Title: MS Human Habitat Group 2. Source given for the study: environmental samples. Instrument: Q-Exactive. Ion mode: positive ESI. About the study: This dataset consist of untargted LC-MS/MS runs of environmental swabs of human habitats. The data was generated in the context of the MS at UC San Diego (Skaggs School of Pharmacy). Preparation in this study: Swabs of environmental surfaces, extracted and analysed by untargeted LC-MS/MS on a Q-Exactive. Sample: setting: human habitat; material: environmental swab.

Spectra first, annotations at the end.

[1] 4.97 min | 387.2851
{"msms": [[115.087,1000,"C5H11N2O+"],[254.248,527,"C16H32NO+"],[116.071,253,"C5H10NO2+"],[93.070,171,"C7H9+"],[255.252,111],[325.284,80,"C19H37N2O2+ (CH2O3 lost)"],[133.097,75],[315.300,54,"C18H39N2O2+ (C2O3 lost)"],[116.090,52],[298.273,49,"C18H36NO2+ (C2H3NO3 lost)"],[159.077,48,"C6H11N2O3+"],[111.081,46,"C7H11O+"],[81.070,41,"C6H9+"],[91.055,40],[95.086,39],[125.096,39],[189.112,35],[291.252,34],[97.102,34],[89.060,34],[88.076,33],[141.066,31]]}
[2] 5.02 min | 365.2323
{"msms": [[365.232,1000,"precursor"],[121.101,361,"C9H13+"],[93.070,324,"C7H9+"],[89.060,322],[95.086,305,"C7H11+"],[81.070,285,"C6H9+"],[291.195,272,"C18H27O3+ (C3H6O2 lost)"],[135.117,270,"C10H15+"],[107.086,250,"C8H11+"],[109.101,186,"C8H13+"],[199.172,166],[119.086,162,"C9H11+"],[133.101,158],[79.055,154,"C6H7+"],[145.101,143,"C11H13+"],[147.117,142,"C11H15+"],[133.086,139],[263.205,132],[273.184,125,"C18H25O2+ (C3H8O3 lost)"],[149.096,121,"C10H13O+"],[105.071,119],[125.096,117,"C8H13O+"]]}
[3] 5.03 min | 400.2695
{"msms": [[365.232,1000,"C21H33O5+ (H2O + NH3 lost)"],[366.236,304],[383.243,230,"C21H35O6+ (NH3 lost)"],[291.195,168,"C18H27O3+"],[121.101,162,"C9H13+"],[109.101,156,"C8H13+"],[93.070,147,"C7H9+"],[125.096,146,"C8H13O+"],[95.086,146,"C7H11+"],[81.070,139,"C6H9+"],[107.086,125,"C8H11+"],[135.117,123,"C10H15+"],[97.102,115,"C7H13+"],[83.086,114,"C6H11+"],[263.200,106,"C17H27O2+"],[273.185,98,"C18H25O2+"],[189.115,86],[133.103,81],[119.086,76,"C9H11+"],[111.081,66,"C7H11O+"],[79.055,64,"C6H7+"],[226.180,60,"C13H24NO2+"]]}
[4] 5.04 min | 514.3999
{"msms": [[89.060,1000],[133.086,643],[177.112,201],[85.102,144,"C6H13+"],[497.368,87],[215.200,87,"C13H27O2+"],[327.201,79],[87.045,67,"C4H7O2+"],[171.174,55,"C11H23O+"],[117.091,49,"C6H13O2+"],[134.089,46],[90.063,44],[221.138,41],[259.227,35],[125.096,34],[371.228,34],[498.372,32],[107.086,29],[447.347,29],[95.086,28],[81.070,28],[103.076,26]]}
[5] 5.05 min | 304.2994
{"msms": [[304.300,1000,"precursor"],[91.055,578,"C7H7+"],[136.112,473,"C9H14N+"],[212.237,125,"C14H30N+ (C7H8 lost)"],[137.115,57],[92.058,47],[183.101,40],[85.102,39,"C6H13+"],[213.240,24],[134.096,14],[165.091,14],[119.086,14]]}
[6] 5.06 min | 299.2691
{"msms": [[99.092,1000,"C5H11N2+"],[100.076,586,"C5H10NO+"],[240.232,501,"C15H30NO+ (C2H5NO lost)"],[117.102,217,"C5H13N2O+"],[271.274,175,"C16H35N2O+ (CO lost)"],[104.071,101,"C4H10NO2+"],[241.235,97],[299.269,88,"precursor"],[254.247,56,"C16H32NO+ (CH3NO lost)"],[272.277,44],[95.086,38],[101.079,35],[86.061,33],[109.101,30],[281.259,30],[85.102,24],[81.070,24],[83.086,21]]}
[7] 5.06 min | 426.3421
{"msms": [[89.060,1000,"C4H9O2+"],[133.086,611],[409.315,192,"C21H45O7+ (NH3 lost)"],[85.102,170,"C6H13+"],[177.112,154,"C8H17O4+"],[283.175,102,"C12H27O7+"],[215.200,89,"C13H27O2+"],[239.149,71,"C10H23O6+"],[93.070,71,"C7H9+"],[410.320,63],[90.063,56],[171.174,55,"C11H23O+"],[134.089,52],[99.044,50,"C5H7O2+"],[87.045,34],[117.018,33],[221.137,30],[117.091,30],[259.227,29],[95.086,27],[83.086,27],[195.123,26]]}
[8] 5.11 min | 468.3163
{"msms": [[117.018,1000,"C4H5O4+"],[89.060,526,"C4H9O2+"],[199.169,302,"C12H23O2+"],[133.086,250],[85.102,171,"C6H13+"],[95.086,80,"C7H11+"],[249.097,74,"C10H17O7+"],[107.086,66,"C8H11+"],[81.070,65,"C6H9+"],[109.101,64,"C8H13+"],[177.112,57,"C8H17O4+"],[311.134,56,"C12H23O9+"],[205.071,55,"C8H13O6+"],[125.096,54,"C8H13O+"],[83.086,53,"C6H11+"],[87.045,52,"C4H7O2+"],[229.216,50,"C14H29O2+"],[118.022,50],[93.070,47,"C7H9+"],[97.102,46,"C7H13+"],[121.101,43,"C9H13+"],[133.101,41]]}
[9] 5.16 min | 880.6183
{"msms": [[89.060,1000,"C4H9O2+"],[133.086,481],[85.102,209,"C6H13+"],[87.045,165,"C4H7O2+"],[177.112,156,"C8H17O4+"],[117.091,125,"C6H13O2+"],[229.216,62,"C14H29O2+"],[131.070,43,"C6H11O3+"],[90.064,36],[185.190,35],[273.242,33],[141.164,30],[134.089,30],[175.096,29],[221.138,29],[83.086,28],[880.620,25,"precursor"],[161.117,24],[99.117,23]]}
[10] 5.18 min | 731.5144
{"msms": [[89.060,1000,"C4H9O2+"],[133.086,473],[85.102,229,"C6H13+"],[87.045,141,"C4H7O2+"],[177.112,120,"C8H17O4+"],[117.091,98,"C6H13O2+"],[90.063,42],[131.070,34],[229.216,33],[134.089,31],[83.086,29],[141.164,29],[185.190,28],[99.117,23]]}
[11] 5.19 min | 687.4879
{"msms": [[89.060,1000,"C4H9O2+"],[133.086,444],[85.102,220,"C6H13+"],[177.112,113,"C8H17O4+"],[87.045,109,"C4H7O2+"],[117.091,89,"C6H13O2+"],[90.064,49],[141.164,31],[134.089,28],[229.216,27],[131.070,27],[185.190,26],[83.086,25],[99.117,21]]}
[12] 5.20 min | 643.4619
{"msms": [[89.060,1000,"C4H9O2+"],[133.086,433],[85.102,229,"C6H13+"],[177.112,106,"C8H17O4+"],[87.045,96,"C4H7O2+"],[117.091,81,"C6H13O2+"],[90.063,46],[229.216,34],[134.089,30],[141.164,28],[131.070,27],[185.190,26],[99.117,26],[83.086,25]]}
[13] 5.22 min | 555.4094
{"msms": [[89.060,1000,"C4H9O2+"],[133.086,451],[85.102,243,"C6H13+"],[177.112,111,"C8H17O4+"],[117.091,65,"C6H13O2+"],[87.045,61,"C4H7O2+"],[90.063,52],[134.089,33],[141.164,33],[229.216,30],[185.190,30],[99.117,29],[83.086,26]]}
[14] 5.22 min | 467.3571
{"msms": [[89.060,1000,"C4H9O2+"],[133.086,427],[85.102,248,"C6H13+"],[177.112,96,"C8H17O4+"],[90.064,47],[117.091,42,"C6H13O2+"],[87.045,34],[83.086,32],[229.216,31],[134.089,27],[141.164,27],[185.190,26],[99.117,23]]}
[15] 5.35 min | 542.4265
{"msms": [[89.060,1000,"C4H9O2+"],[133.086,779],[85.102,427,"C6H13+"],[177.112,234,"C8H17O4+"],[327.201,122,"C14H31O8+"],[87.045,105,"C4H7O2+"],[117.091,68,"C6H13O2+"],[229.216,53],[134.089,52],[103.076,51,"C5H11O2+"],[90.063,49],[221.137,47,"C10H21O5+"],[525.400,46,"C27H57O9+ (NH3 lost)"],[239.148,46,"C10H23O6+"],[243.231,41,"C15H31O2+"],[99.117,40,"C7H15+"],[371.227,39,"C16H35O9+"],[97.102,37,"C7H13+"],[199.205,37,"C13H27O+"],[131.070,36,"C6H11O3+"],[86.105,35],[171.174,33]]}
[16] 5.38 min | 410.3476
{"msms": [[89.060,1000],[85.102,655,"C6H13+"],[133.086,504],[177.112,233],[195.123,206,"C8H19O5+"],[239.149,198,"C10H23O6+"],[393.320,185,"C21H45O6+ (NH3 lost)"],[87.045,69,"C4H7O2+"],[99.117,61,"C7H15+"],[199.206,57,"C13H27O+"],[394.325,55],[103.076,51,"C5H11O2+"],[90.063,48],[229.216,47],[86.105,47],[117.091,45,"C6H13O2+"],[141.164,44,"C10H21+"],[107.071,44,"C4H11O3+"],[81.070,41,"C6H9+"],[97.102,40],[151.097,39],[134.089,39]]}
[17] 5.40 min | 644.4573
{"msms": [[89.060,1000,"C4H9O2+"],[133.086,462],[85.102,380,"C6H13+"],[644.458,187,"precursor"],[177.112,179,"C8H17O4+"],[205.107,140,"C9H17O5+"],[117.091,136,"C6H13O2+"],[229.216,105,"C14H29O2+"],[87.045,94,"C4H7O2+"],[273.242,59,"C16H33O3+"],[117.055,54,"C5H9O3+"],[185.190,53,"C12H25O+"],[83.086,49,"C6H11+"],[90.063,48],[141.164,46,"C10H21+"],[161.081,41,"C7H13O4+"],[99.117,35],[599.435,33],[134.089,32],[221.138,32],[147.047,31],[459.280,28]]}
[18] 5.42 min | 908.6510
{"msms": [[89.060,1000,"C4H9O2+"],[133.086,512],[87.045,171,"C4H7O2+"],[85.102,169,"C6H13+"],[177.112,159,"C8H17O4+"],[117.091,122,"C6H13O2+"],[131.070,46,"C6H11O3+"],[257.247,46,"C16H33O2+"],[90.063,42],[97.102,37],[134.089,31],[175.096,30],[221.138,30],[301.273,29],[161.117,28],[111.117,27],[99.117,24],[908.652,23,"precursor"]]}
[19] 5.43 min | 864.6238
{"msms": [[89.060,1000,"C4H9O2+"],[133.086,524],[87.045,171,"C4H7O2+"],[177.112,165,"C8H17O4+"],[85.102,162,"C6H13+"],[117.091,114,"C6H13O2+"],[257.247,54,"C16H33O2+"],[131.070,48,"C6H11O3+"],[90.063,45],[97.102,41,"C7H13+"],[221.138,36],[301.273,34],[864.624,32,"precursor"],[134.089,30],[111.117,29],[161.117,28],[175.096,28],[99.117,24],[213.221,20]]}
[20] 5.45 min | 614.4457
{"msms": [[87.045,1000,"C4H7O2+"],[89.060,411,"C4H9O2+"],[133.086,228],[85.102,148,"C6H13+"],[177.112,84,"C8H17O4+"],[117.091,69,"C6H13O2+"],[173.154,59,"C10H21O2+"],[614.446,56,"precursor"],[88.048,46],[131.070,44,"C6H11O3+"],[227.200,36],[115.112,35],[229.216,32],[219.122,28],[103.039,26]]}
[21] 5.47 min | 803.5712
{"msms": [[89.060,1000,"C4H9O2+"],[133.086,470],[85.102,155,"C6H13+"],[87.045,144,"C4H7O2+"],[177.112,121,"C8H17O4+"],[117.091,103,"C6H13O2+"],[255.232,61,"C16H31O2+"],[90.063,43],[131.070,42,"C6H11O3+"],[97.102,32],[134.089,27],[101.060,25],[257.247,23],[175.097,22],[447.347,21],[99.117,21],[111.117,21]]}
[22] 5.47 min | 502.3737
{"msms": [[89.060,1000],[133.086,648],[121.065,305,"C8H9O+"],[359.206,264,"C18H31O7+"],[407.336,252,"C22H47O6+ (C5H5NO lost)"],[165.091,232,"C10H13O2+"],[177.112,173],[85.102,173,"C6H13+"],[291.232,173],[485.347,153,"C27H49O7+ (NH3 lost)"],[247.205,122,"C17H27O+"],[87.045,84,"C4H7O2+"],[209.117,77,"C12H17O3+"],[147.080,69,"C10H11O+"],[360.209,67],[299.061,63],[486.351,58],[239.149,58,"C10H23O6+"],[300.062,47],[93.070,41,"C7H9+"],[134.089,39],[149.096,39]]}
[23] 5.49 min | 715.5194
{"msms": [[89.060,1000,"C4H9O2+"],[133.086,497],[85.102,169,"C6H13+"],[177.112,136,"C8H17O4+"],[87.045,126,"C4H7O2+"],[117.091,96,"C6H13O2+"],[90.063,46],[97.102,38],[134.089,33],[257.247,33],[131.070,31],[111.117,31],[255.232,30],[99.117,29],[83.086,21],[169.195,21]]}
[24] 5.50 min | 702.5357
{"msms": [[89.060,1000,"C4H9O2+"],[133.086,667],[85.102,245,"C6H13+"],[177.112,227,"C8H17O4+"],[87.045,135,"C4H7O2+"],[117.091,107,"C6H13O2+"],[103.039,60,"C4H7O3+"],[221.138,49,"C10H21O5+"],[131.070,47,"C6H11O3+"],[134.089,45],[99.117,44,"C7H15+"],[702.536,42,"precursor"],[685.509,41,"C35H73O12+ (NH3 lost)"],[90.063,41],[113.133,39],[111.117,34],[183.210,33],[97.102,33],[271.263,30],[315.289,29],[127.148,26],[175.096,26]]}
[25] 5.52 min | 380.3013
{"msms": [[89.060,1000,"C4H9O2+"],[133.086,432],[195.123,337,"C8H19O5+"],[363.310,227],[85.102,219,"C6H13+"],[335.279,102,"C18H39O5+ (CH3NO lost)"],[177.112,99,"C8H17O4+"],[364.313,69],[90.063,58],[151.096,53,"C6H15O4+"],[107.071,53,"C4H11O3+"],[196.126,36],[134.089,33],[336.282,30],[87.045,26],[97.102,24],[83.086,24],[257.247,23],[99.117,22],[117.091,21]]}

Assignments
1 (387.2851): C20H39N2O5+; most likely C20H38N2O5 as [M+H]+. No structure assigned.
Ranked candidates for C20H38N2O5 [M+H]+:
NCCCC(NC(=O)CCCCCCCCCCCCCC(=O)O)C(=O)O (in silico): 0.10
2-(16-aminohexadecanoylamino)butanedioic acid, NCCCCCCCCCCCCCCCC(=O)NC(CC(=O)O)C(=O)O: 0.06
none of these: 0.84
2 (365.2323): Composition C21H33O5+; not identified further.
3 (400.2695): C21H38NO6+; most likely C21H34O6 as [M+NH4]+. No structure assigned.
4 (514.3999): Formula C29H53N3O3 ([M+Na]+), rings plus double bonds: 5. No structure assigned.
5 (304.2994): Composition C21H38N+; not identified further. Class: Benzene and substituted derivatives.
6 (299.2691): C17H35N2O2+; most likely C17H34N2O2 as [M+H]+. No structure assigned.
Ranked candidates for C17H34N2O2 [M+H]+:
CCCCCCCCCCCC(=O)NCCCN(C)C=O (in silico): 0.08
CCCCCCCCCCCC(=O)NCCCCNC=O (in silico): 0.03
none of these: 0.89
7 (426.3421): C21H48NO7+; most likely C21H44O7 as [M+NH4]+. No structure assigned. Class: Organooxygen compounds.
Ranked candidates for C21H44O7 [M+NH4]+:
CCCCCCCCCOCCOCCOCCOCCOCCOCCO: 0.49
none of these: 0.51
8 (468.3163): C22H46NO9+; most likely C22H42O9 as [M+NH4]+. No structure assigned.
Ranked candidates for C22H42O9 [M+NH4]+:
CCCCCCCCCCOCCOCCOCCOCCOCCOC(=O)C(=O)O (in silico): 0.13
none of these: 0.87
9 (880.6183): C42H90NO17+; most likely C42H86O17 as [M+NH4]+. No structure assigned. Class: Organooxygen compounds.
Ranked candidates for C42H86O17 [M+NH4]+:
CCCCCCCCCCOCCOCCOCCOCCOCCOCCOCCOCCOCCOCCOCCOCCOCCOCCOCCOCCO: 0.30
none of these: 0.70
10 (731.5144): Composition C36H75O14+; not identified further. Class: Organooxygen compounds.
11 (687.4879): Composition C34H71O13+; not identified further. Class: Organooxygen compounds.
12 (643.4619): Composition C32H67O12+; not identified further. Class: Organooxygen compounds.
13 (555.4094): Composition C28H59O10+; not identified further. Class: Organooxygen compounds.
14 (467.3571): Composition C24H51O8+; not identified further. Class: Organooxygen compounds.
15 (542.4265): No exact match. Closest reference: Polidocanol, CCCCCCCCCCCCOCCOCCOCCOCCOCCOCCOCCOCCOCCO ([M+NH4]+ 600.4681), shifted by -58.0419 (-C3H6O). Formula C27H56O9, [M+NH4]+. The formula is firmer than the structure.
16 (410.3476): C21H48NO6+; most likely C21H44O6 as [M+NH4]+. No structure assigned. Class: Organooxygen compounds.
Ranked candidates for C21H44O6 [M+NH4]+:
2-[2-[2-[2-(2-undecoxyethoxy)ethoxy]ethoxy]ethoxy]ethanol, CCCCCCCCCCCOCCOCCOCCOCCOCCO: 0.11
CCCCCCCCCCOCC(C)OCCOCCOCCOCCO (in silico): 0.06
CCCCCCCCCCOCCCOCCOCCOCCOCCO (in silico): 0.05
none of these: 0.78
17 (644.4573): C31H66NO12+; most likely C31H62O12 as [M+NH4]+. No structure assigned. Class: Carboxylic acids and derivatives.
Ranked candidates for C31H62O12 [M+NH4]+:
CCCCCCCCCCOCCOCCOCCOCCOCCOCCOCCOCCOCCOCCC(=O)O: 0.25
CCCCCCCCCCOCCOCCOCCOCCOCCOCCOCCOCCOCCOCCOC=O (in silico): 0.04
none of these: 0.71
18 (908.6510): C44H94NO17+; most likely C44H90O17 as [M+NH4]+. No structure assigned. Class: Organooxygen compounds.
Ranked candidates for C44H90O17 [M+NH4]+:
CCCCCCCCCCCCOCCOCCOCCOCCOCCOCCOCCOCCOCCOCCOCCOCCOCCOCCOCCOCCO: 0.30
none of these: 0.70
19 (864.6238): C42H90NO16+; most likely C42H86O16 as [M+NH4]+. No structure assigned. Class: Organooxygen compounds.
Ranked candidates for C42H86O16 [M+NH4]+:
CCCCCCCCCCCCOCCOCCOCCOCCOCCOCCOCCOCCOCCOCCOCCOCCOCCOCCOCCO: 0.30
none of these: 0.70
20 (614.4457): C30H64NO11+; most likely C30H60O11 as [M+NH4]+. No structure assigned. Class: Carboxylic acids and derivatives.
Ranked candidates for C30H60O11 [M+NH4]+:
CCCCCCCCCCOCCOCCOCCOCCOCCOCCOCCOCCOCCOC(C)=O: 0.49
none of these: 0.51
21 (803.5712): Composition C40H83O15+; not identified further. Class: Organooxygen compounds.
22 (502.3737): Composition C27H52NO7+; not identified further. Class: Benzene and substituted derivatives.
23 (715.5194): Composition C36H75O13+; not identified further. Class: Organooxygen compounds.
24 (702.5357): C35H76NO12+; most likely C35H72O12 as [M+NH4]+. No structure assigned. Class: Organooxygen compounds.
Ranked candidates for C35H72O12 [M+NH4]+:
CCCCCCCCCCCCCOCCOCCOCCOCCOCCOCCOCCOCCOCCOCCOCCO: 0.30
CC(C)CCCCCCCCCCOCCOCCOCCOCCOCCOCCOCCOCCOCCOCCOCCO: 0.08
none of these: 0.62
25 (380.3013): C19H42NO6+; most likely C19H38O6 as [M+NH4]+. No structure assigned. Class: Carboxylic acids and derivatives.
Ranked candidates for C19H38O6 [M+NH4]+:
CCCCCCCCCCOCCOCCOCCOCCOC=O (in silico): 0.18
none of these: 0.82
